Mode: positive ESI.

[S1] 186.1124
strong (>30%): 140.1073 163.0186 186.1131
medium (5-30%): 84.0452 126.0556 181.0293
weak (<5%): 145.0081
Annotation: The ion is C9H16NO3+. Class: Carboxylic acids and derivatives. Confidence 1.00. Observed at 2.5 min.
Peaks: m/z 84.0452 C4H6NO+ | m/z 126.0556 C6H8NO2+ loss of C3H8O | m/z 140.1073 C8H14NO+ loss of CH2O2 | m/z 186.1131 C9H16NO3+ (precursor)

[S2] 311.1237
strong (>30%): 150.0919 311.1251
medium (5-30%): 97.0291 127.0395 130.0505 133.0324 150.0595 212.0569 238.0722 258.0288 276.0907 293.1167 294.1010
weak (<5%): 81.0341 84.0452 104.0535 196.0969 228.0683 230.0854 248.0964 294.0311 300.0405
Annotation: Likely formula C14H18N2O6 ([M+H]+, ion C14H19N2O6+). Class: Carboxylic acids and derivatives. Confidence 0.98. Observed at 2.5 min.
Peaks: m/z 81.0341 C5H5O+ | m/z 84.0452 C4H6NO+ | m/z 97.0291 C5H5O2+ | m/z 127.0395 C6H7O3+ | m/z 130.0505 C5H8NO3+ | m/z 150.0919 C9H12NO+ | m/z 196.0969 C10H14NO3+ | m/z 212.0569 C9H10NO5+ loss of C5H9NO | m/z 238.0722 C11H12NO5+ loss of C3H7NO | m/z 311.1251 C14H19N2O6+ (precursor)

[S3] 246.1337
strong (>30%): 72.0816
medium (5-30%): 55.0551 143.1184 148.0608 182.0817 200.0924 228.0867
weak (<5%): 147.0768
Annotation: Likely formula C11H19NO5 ([M+H]+, ion C11H20NO5+). Class: Carboxylic acids and derivatives. Confidence 0.95. Observed at 2.5 min.
Peaks: m/z 55.0551 C4H7+ | m/z 72.0816 C4H10N+ | m/z 148.0608 C5H10NO4+ loss of C6H10O | m/z 182.0817 C9H12NO3+ loss of C2H8O2 | m/z 200.0924 C9H14NO4+ loss of C2H6O

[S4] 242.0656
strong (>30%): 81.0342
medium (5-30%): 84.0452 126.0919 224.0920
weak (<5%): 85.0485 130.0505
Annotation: Likely formula C10H11NO6 ([M+H]+, ion C10H12NO6+). Confidence 0.83. Observed at 2.6 min.
Peaks: m/z 81.0342 C5H5O+ | m/z 84.0452 C4H6NO+ | m/z 126.0919 C7H12NO+ | m/z 130.0505 C5H8NO3+

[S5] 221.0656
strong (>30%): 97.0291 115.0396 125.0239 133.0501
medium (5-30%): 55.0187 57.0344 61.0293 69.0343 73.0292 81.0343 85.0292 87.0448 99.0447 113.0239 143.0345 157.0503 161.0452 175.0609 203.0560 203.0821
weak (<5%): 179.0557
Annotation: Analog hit: Glucono-1,5-lactone | O=C1OC(CO)C(O)C(O)C1O | [M+H]+ | delta +42.0106 | +C2H2O. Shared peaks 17, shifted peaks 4. That gives C8H12O7 ([M+H]+). The formula is firmer than the structure. Observed at 2.6 min.
Peaks: m/z 55.0187 C3H3O+ | m/z 57.0344 C3H5O+ | m/z 61.0293 C2H5O2+ | m/z 69.0343 C4H5O+ | m/z 73.0292 C3H5O2+ | m/z 81.0343 C5H5O+ | m/z 85.0292 C4H5O2+ | m/z 87.0448 C4H7O2+ | m/z 97.0291 C5H5O2+ | m/z 99.0447 C5H7O2+ | m/z 113.0239 C5H5O3+ | m/z 115.0396 C5H7O3+ | m/z 125.0239 C6H5O3+ loss of C2H8O4 | m/z 133.0501 C5H9O4+ loss of C3H4O3 | m/z 143.0345 C6H7O4+ loss of C2H6O3 | m/z 157.0503 C7H9O4+ loss of CH2O2 + H2O | m/z 175.0609 C7H11O5+ loss of CH2O2

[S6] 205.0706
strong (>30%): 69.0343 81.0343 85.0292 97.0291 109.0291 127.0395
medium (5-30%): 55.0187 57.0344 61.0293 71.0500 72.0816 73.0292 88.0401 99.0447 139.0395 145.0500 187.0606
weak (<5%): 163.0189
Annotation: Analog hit: N-Acetyl-D-Mannosamine | CC(O)=NC(C=O)C(O)C(O)C(O)CO | [M+H-H2O]+ | delta +0.9840 | +O -HN. (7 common, 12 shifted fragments) Ion formula C8H13O6+. The scaffold is a hypothesis. Observed at 2.6 min.
Peaks: m/z 55.0187 C3H3O+ | m/z 57.0344 C3H5O+ | m/z 61.0293 C2H5O2+ | m/z 69.0343 C4H5O+ | m/z 71.0500 C4H7O+ | m/z 73.0292 C3H5O2+ | m/z 81.0343 C5H5O+ | m/z 85.0292 C4H5O2+ | m/z 97.0291 C5H5O2+ | m/z 99.0447 C5H7O2+ | m/z 109.0291 C6H5O2+ loss of C2H8O4 | m/z 127.0395 C6H7O3+ loss of C2H6O3 | m/z 139.0395 C7H7O3+ loss of CH6O3 | m/z 145.0500 C6H9O4+ loss of C2H4O2

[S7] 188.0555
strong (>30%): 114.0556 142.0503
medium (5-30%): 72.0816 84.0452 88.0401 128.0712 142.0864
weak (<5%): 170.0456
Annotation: Likely formula C7H9NO5 ([M+H]+, ion C7H10NO5+). Class: Carboxylic acids and derivatives. Confidence 0.85. Observed at 2.6 min.
Ranked candidates for C7H9NO5 [M+H]+: 1-(carboxymethyl)-5-oxopyrrolidine-2-carboxylic acid, O=C(O)CN1C(=O)CCC1C(=O)O 0.51 | O=C(O)C(=O)C1CNC(C(=O)O)C1 (in silico) 0.04 | not listed 0.45
Peaks: m/z 72.0816 C4H10N+ | m/z 84.0452 C4H6NO+ | m/z 88.0401 C3H6NO2+ | m/z 114.0556 C5H8NO2+ loss of C2H2O3 | m/z 142.0503 C6H8NO3+ loss of CH2O2 | m/z 170.0456 C7H8NO4+ loss of H2O

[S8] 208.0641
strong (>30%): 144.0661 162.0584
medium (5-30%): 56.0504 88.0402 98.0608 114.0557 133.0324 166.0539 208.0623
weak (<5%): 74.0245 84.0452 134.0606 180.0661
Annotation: Likely formula C7H13NO4S ([M+H]+, ion C7H14NO4S+). Class: Carboxylic acids and derivatives. Confidence 0.98. Observed at 2.6 min.
Ranked candidates for C7H13NO4S [M+H]+: N-Acetylmethionine sulfoxide, CC(=O)NC(CCS(C)=O)C(=O)O 0.23 | not listed 0.77
Peaks: m/z 56.0504 C3H6N+ | m/z 74.0245 C2H4NO2+ | m/z 84.0452 C4H6NO+ | m/z 88.0402 C3H6NO2+ | m/z 98.0608 C5H8NO+ | m/z 114.0557 C5H8NO2+ loss of C2H6O2S | m/z 133.0324 C5H9O2S+ loss of C2H5NO2 | m/z 144.0661 C6H10NO3+ loss of CH4OS | m/z 162.0584 C6H12NO2S+ loss of CH2O2 | m/z 166.0539 C5H12NO3S+ loss of C2H2O | m/z 208.0623 C7H14NO4S+ (precursor)

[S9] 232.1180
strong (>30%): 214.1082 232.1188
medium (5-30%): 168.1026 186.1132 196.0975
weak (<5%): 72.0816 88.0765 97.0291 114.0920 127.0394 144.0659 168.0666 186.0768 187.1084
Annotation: The ion is C10H18NO5+. Confidence 1.00. Observed at 2.6 min.
Peaks: m/z 72.0816 C4H10N+ | m/z 88.0765 C4H10NO+ | m/z 97.0291 C5H5O2+ | m/z 114.0920 C6H12NO+ | m/z 127.0394 C6H7O3+ | m/z 144.0659 C6H10NO3+ loss of C4H8O2 | m/z 168.0666 C8H10NO3+ loss of C2H8O2 | m/z 168.1026 C9H14NO2+ loss of CH2O2 + H2O | m/z 186.0768 C8H12NO4+ loss of C2H6O | m/z 186.1132 C9H16NO3+ loss of CH2O2 | m/z 196.0975 C10H14NO3+ loss of 2 H2O | m/z 214.1082 C10H16NO4+ loss of H2O | m/z 232.1188 C10H18NO5+ (precursor)

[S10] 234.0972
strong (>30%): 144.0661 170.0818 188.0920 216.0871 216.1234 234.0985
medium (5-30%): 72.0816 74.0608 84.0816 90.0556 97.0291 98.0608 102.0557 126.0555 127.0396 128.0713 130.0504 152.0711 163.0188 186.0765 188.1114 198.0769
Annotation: The ion is C9H16NO6+. Confidence 1.00. Observed at 2.6 min.
Peaks: m/z 72.0816 C4H10N+ | m/z 74.0608 C3H8NO+ | m/z 84.0816 C5H10N+ | m/z 90.0556 C3H8NO2+ | m/z 97.0291 C5H5O2+ | m/z 98.0608 C5H8NO+ | m/z 102.0557 C4H8NO2+ | m/z 126.0555 C6H8NO2+ | m/z 127.0396 C6H7O3+ | m/z 128.0713 C6H10NO2+ | m/z 130.0504 C5H8NO3+ | m/z 144.0661 C6H10NO3+ loss of C3H6O3 | m/z 152.0711 C8H10NO2+ loss of CH6O4 | m/z 170.0818 C8H12NO3+ loss of CH2O2 + H2O | m/z 186.0765 C8H12NO4+ loss of CH4O2 | m/z 188.0920 C8H14NO4+ loss of CH2O2 | m/z 198.0769 C9H12NO4+ loss of 2 H2O | m/z 216.0871 C9H14NO5+ loss of H2O | m/z 234.0985 C9H16NO6+ (precursor)

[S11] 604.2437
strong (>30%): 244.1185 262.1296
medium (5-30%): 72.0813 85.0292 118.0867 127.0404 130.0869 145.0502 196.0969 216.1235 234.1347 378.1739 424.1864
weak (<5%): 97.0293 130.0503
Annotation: Likely formula C23H41NO17 ([M+H]+, ion C23H42NO17+). Confidence 0.96. Observed at 2.6 min.
Peaks: m/z 72.0813 C4H10N+ | m/z 85.0292 C4H5O2+ | m/z 97.0293 C5H5O2+ | m/z 118.0867 C5H12NO2+ | m/z 127.0404 C6H7O3+ | m/z 130.0503 C5H8NO3+ | m/z 130.0869 C6H12NO2+ | m/z 145.0502 C6H9O4+ | m/z 196.0969 C10H14NO3+ | m/z 216.1235 C10H18NO4+ | m/z 234.1347 C10H20NO5+ | m/z 244.1185 C11H18NO5+ | m/z 262.1296 C11H20NO6+

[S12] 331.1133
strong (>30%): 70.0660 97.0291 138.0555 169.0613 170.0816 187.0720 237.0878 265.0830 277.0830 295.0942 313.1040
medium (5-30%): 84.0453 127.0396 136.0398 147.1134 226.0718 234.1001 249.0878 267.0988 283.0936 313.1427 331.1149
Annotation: Formula only (level 4): C13H18N2O8, [M+H]+. Observed at 2.6 min.
Peaks: m/z 70.0660 C4H8N+ | m/z 84.0453 C4H6NO+ | m/z 97.0291 C5H5O2+ | m/z 127.0396 C6H7O3+ | m/z 136.0398 C7H6NO2+ | m/z 138.0555 C7H8NO2+ | m/z 147.1134 C6H15N2O2+ | m/z 169.0613 C7H9N2O3+ | m/z 170.0816 C8H12NO3+ | m/z 187.0720 C7H11N2O4+ | m/z 226.0718 C10H12NO5+ | m/z 234.1001 C12H14N2O3+• | m/z 237.0878 C11H13N2O4+ loss of C2H6O4 | m/z 249.0878 C12H13N2O4+ loss of CH6O4 | m/z 265.0830 C12H13N2O5+ loss of CH6O3 | m/z 267.0988 C12H15N2O5+ loss of CH2O2 + H2O | m/z 277.0830 C13H13N2O5+ loss of 3 H2O | m/z 283.0936 C12H15N2O6+ loss of CH4O2 | m/z 295.0942 C13H15N2O6+ loss of 2 H2O | m/z 313.1040 C13H17N2O7+ loss of H2O | m/z 331.1149 C13H19N2O8+ (precursor)

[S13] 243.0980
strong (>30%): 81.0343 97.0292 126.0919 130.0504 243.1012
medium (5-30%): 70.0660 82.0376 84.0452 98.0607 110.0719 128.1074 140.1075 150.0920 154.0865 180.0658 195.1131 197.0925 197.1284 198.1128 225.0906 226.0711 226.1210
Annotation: Ion formula probably C10H15N2O5+. Confidence 0.72. Observed at 2.6 min.
Peaks: m/z 70.0660 C4H8N+ | m/z 81.0343 C5H5O+ | m/z 84.0452 C4H6NO+ | m/z 97.0292 C5H5O2+ | m/z 98.0607 C5H8NO+ | m/z 126.0919 C7H12NO+ | m/z 128.1074 C7H14NO+ | m/z 130.0504 C5H8NO3+ | m/z 140.1075 C8H14NO+ | m/z 150.0920 C9H12NO+ loss of CH3NO4 | m/z 154.0865 C8H12NO2+ loss of C2H3NO3 | m/z 180.0658 C9H10NO3+ loss of CH5NO2 | m/z 197.0925 C9H13N2O3+ loss of CH2O2 | m/z 243.1012 C10H15N2O5+ (precursor)

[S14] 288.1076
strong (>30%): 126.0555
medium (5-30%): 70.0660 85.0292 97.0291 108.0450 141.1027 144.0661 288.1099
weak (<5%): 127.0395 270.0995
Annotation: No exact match. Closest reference: 2-methyl-3-[(2S,3R,4S,5S,6R)-3,4,5-trihydroxy-6-(hydroxymethyl)oxan-2-yl]oxypyran-4-one, Cc1occc(=O)c1OC1OC(CO)C(O)C(O)C1O ([M+H]+ 289.0918), shifted by -0.9840 (+HN -O). 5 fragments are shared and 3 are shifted. So [M+H]+ of C12H17NO7. The scaffold is a hypothesis. Observed at 2.6 min.
Peaks: m/z 85.0292 C4H5O2+ | m/z 97.0291 C5H5O2+ | m/z 108.0450 C6H6NO+ | m/z 126.0555 C6H8NO2+ | m/z 127.0395 C6H7O3+ | m/z 144.0661 C6H10NO3+ | m/z 288.1099 C12H18NO7+ (precursor)

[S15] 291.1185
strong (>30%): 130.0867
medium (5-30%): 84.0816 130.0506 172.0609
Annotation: The ion is C11H19N2O7+. Class: Carboxylic acids and derivatives. Confidence 1.00. Observed at 2.6 min.
Peaks: m/z 84.0816 C5H10N+ | m/z 130.0506 C5H8NO3+ | m/z 130.0867 C6H12NO2+ | m/z 172.0609 C7H10NO4+

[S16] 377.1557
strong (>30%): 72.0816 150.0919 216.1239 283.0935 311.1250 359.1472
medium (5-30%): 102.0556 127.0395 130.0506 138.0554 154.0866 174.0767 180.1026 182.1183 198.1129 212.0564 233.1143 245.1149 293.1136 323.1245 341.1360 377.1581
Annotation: Likely formula C15H24N2O9 ([M+H]+, ion C15H25N2O9+). Class: Carboxylic acids and derivatives. Confidence 0.71. Observed at 2.6 min.
Peaks: m/z 72.0816 C4H10N+ | m/z 102.0556 C4H8NO2+ | m/z 127.0395 C6H7O3+ | m/z 130.0506 C5H8NO3+ | m/z 138.0554 C7H8NO2+ | m/z 150.0919 C9H12NO+ | m/z 154.0866 C8H12NO2+ | m/z 174.0767 C7H12NO4+ | m/z 180.1026 C10H14NO2+ | m/z 182.1183 C10H16NO2+ | m/z 198.1129 C10H16NO3+ | m/z 212.0564 C9H10NO5+ | m/z 216.1239 C10H18NO4+ | m/z 233.1143 C9H17N2O5+ | m/z 245.1149 C10H17N2O5+ | m/z 283.0935 C12H15N2O6+ loss of C3H10O3 | m/z 293.1136 C14H17N2O5+ loss of CH8O4 | m/z 311.1250 C14H19N2O6+ loss of CH6O3 | m/z 323.1245 C15H19N2O6+ loss of 3 H2O | m/z 341.1360 C15H21N2O7+ loss of 2 H2O | m/z 359.1472 C15H23N2O8+ loss of H2O | m/z 377.1581 C15H25N2O9+ (precursor)

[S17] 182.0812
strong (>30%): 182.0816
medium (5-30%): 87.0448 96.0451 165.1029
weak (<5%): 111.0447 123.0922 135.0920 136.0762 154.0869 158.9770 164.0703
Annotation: The ion is C9H12NO3+. Confidence 0.99. Observed at 2.6 min.
Peaks: m/z 87.0448 C4H7O2+ loss of C5H5NO | m/z 96.0451 C5H6NO+ loss of C4H6O2 | m/z 111.0447 C6H7O2+ loss of C3H5NO | m/z 136.0762 C8H10NO+ loss of CH2O2 | m/z 154.0869 C8H12NO2+ loss of CO | m/z 182.0816 C9H12NO3+ (precursor)

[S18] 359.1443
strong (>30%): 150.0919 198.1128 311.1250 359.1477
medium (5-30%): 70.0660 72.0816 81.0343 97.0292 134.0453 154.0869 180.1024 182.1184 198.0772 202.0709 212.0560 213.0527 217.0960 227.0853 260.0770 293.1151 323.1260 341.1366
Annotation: Ion formula probably C15H23N2O8+. Another ion of the same compound would help confirm this. Confidence 0.86. May be an in-source fragment of S16. Observed at 2.6 min.
Peaks: m/z 70.0660 C4H8N+ | m/z 72.0816 C4H10N+ | m/z 81.0343 C5H5O+ | m/z 97.0292 C5H5O2+ | m/z 134.0453 C4H8NO4+ | m/z 150.0919 C9H12NO+ | m/z 154.0869 C8H12NO2+ | m/z 180.1024 C10H14NO2+ | m/z 182.1184 C10H16NO2+ | m/z 198.0772 C9H12NO4+ | m/z 198.1128 C10H16NO3+ | m/z 212.0560 C9H10NO5+ | m/z 260.0770 C10H14NO7+ loss of C5H9NO | m/z 293.1151 C14H17N2O5+ loss of CH6O3 | m/z 311.1250 C14H19N2O6+ loss of CH4O2 | m/z 323.1260 C15H19N2O6+ loss of 2 H2O | m/z 341.1366 C15H21N2O7+ loss of H2O | m/z 359.1477 C15H23N2O8+ (precursor)

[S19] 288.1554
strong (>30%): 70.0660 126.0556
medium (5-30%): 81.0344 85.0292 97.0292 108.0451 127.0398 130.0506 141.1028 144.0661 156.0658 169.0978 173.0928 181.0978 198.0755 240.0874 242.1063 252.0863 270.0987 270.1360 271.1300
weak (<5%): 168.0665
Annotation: Likely formula C12H21N3O5 ([M+H]+, ion C12H22N3O5+). Confidence 0.86. Observed at 2.6 min.
Peaks: m/z 70.0660 C4H8N+ | m/z 81.0344 C5H5O+ | m/z 85.0292 C4H5O2+ | m/z 97.0292 C5H5O2+ | m/z 108.0451 C6H6NO+ | m/z 126.0556 C6H8NO2+ | m/z 127.0398 C6H7O3+ | m/z 130.0506 C5H8NO3+ | m/z 141.1028 C7H13N2O+ | m/z 144.0661 C6H10NO3+ | m/z 156.0658 C7H10NO3+ | m/z 168.0665 C8H10NO3+ | m/z 169.0978 C8H13N2O2+ | m/z 173.0928 C7H13N2O3+ | m/z 181.0978 C9H13N2O2+ | m/z 271.1300 C12H19N2O5+ loss of NH3

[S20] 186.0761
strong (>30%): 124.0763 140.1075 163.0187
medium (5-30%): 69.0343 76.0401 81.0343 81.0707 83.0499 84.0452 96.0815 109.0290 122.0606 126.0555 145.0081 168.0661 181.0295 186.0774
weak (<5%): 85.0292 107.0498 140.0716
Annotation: The ion is C8H12NO4+. Confidence 1.00. Observed at 2.7 min.
Peaks: m/z 69.0343 C4H5O+ | m/z 76.0401 C2H6NO2+ | m/z 81.0343 C5H5O+ | m/z 81.0707 C6H9+ | m/z 83.0499 C5H7O+ | m/z 84.0452 C4H6NO+ | m/z 85.0292 C4H5O2+ | m/z 96.0815 C6H10N+ loss of C2H2O4 | m/z 107.0498 C7H7O+ loss of CH5NO3 | m/z 109.0290 C6H5O2+ loss of C2H7NO2 | m/z 122.0606 C7H8NO+ loss of CH2O2 + H2O | m/z 124.0763 C7H10NO+ loss of CH2O3 | m/z 126.0555 C6H8NO2+ loss of C2H4O2 | m/z 140.0716 C7H10NO2+ loss of CH2O2 | m/z 168.0661 C8H10NO3+ loss of H2O | m/z 186.0774 C8H12NO4+ (precursor)

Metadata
Source given for the study: cereal vinegar sediment (food)
Acquired on: Q Exactive HF-X
Study design: Untargeted LC-MS/MS profiling of the metabolite composition of cereal vinegar sediment, a precipitate from traditional grain vinegar. Runs are replicate extracts of the same sediment in positive mode; the hepatoprotective mouse study is not part of these runs.
Preparation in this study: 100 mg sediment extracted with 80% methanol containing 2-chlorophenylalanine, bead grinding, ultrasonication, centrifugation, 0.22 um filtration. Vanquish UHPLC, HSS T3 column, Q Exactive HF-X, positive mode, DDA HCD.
Material: cereal vinegar sediment
Extract: 80% methanol
Method: positive mode, HSS T3, Q Exactive HF-X
Dataset: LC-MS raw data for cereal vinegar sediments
Keywords: cereal vinegar sediment, LC-MS
Accession: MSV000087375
